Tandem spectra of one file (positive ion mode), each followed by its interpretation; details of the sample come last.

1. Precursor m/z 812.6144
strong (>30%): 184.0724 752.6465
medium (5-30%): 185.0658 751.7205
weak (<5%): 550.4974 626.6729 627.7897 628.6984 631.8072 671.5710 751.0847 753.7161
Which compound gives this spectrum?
phosphatidylcholine; PC 38:3; C46H86NO8P; [M+H]+. tR 20.9 min.

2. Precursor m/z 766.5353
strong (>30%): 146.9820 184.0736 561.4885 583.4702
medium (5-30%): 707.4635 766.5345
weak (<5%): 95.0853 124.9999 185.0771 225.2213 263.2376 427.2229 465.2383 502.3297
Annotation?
Ion formula C41H78NNaO8P+; adduct and structure open. Class: Glycerophospholipids. tR 18.0 min.

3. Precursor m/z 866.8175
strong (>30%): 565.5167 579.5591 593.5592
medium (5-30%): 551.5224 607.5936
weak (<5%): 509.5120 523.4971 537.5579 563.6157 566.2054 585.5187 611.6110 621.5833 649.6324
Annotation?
Ion formula C54H108NO6+; adduct and structure open. Class: Glycerolipids. tR 29.2 min.

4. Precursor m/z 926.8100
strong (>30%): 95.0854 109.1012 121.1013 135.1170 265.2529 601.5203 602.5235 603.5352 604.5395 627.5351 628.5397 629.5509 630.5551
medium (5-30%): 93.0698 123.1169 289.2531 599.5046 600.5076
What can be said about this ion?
Ion formula probably C59H108NO6+. tR 27.8 min.

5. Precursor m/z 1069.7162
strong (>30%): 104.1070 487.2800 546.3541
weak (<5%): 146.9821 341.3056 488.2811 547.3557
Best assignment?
Ion formula C52H108N2NaO14P2+; adduct and structure open. Class: Glycerophospholipids. tR 9.2 min.

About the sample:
Instrument: LTQ Velos ETD
Run type: pooled QC
Method: LC-MS/MS lipidomics positive mode
Data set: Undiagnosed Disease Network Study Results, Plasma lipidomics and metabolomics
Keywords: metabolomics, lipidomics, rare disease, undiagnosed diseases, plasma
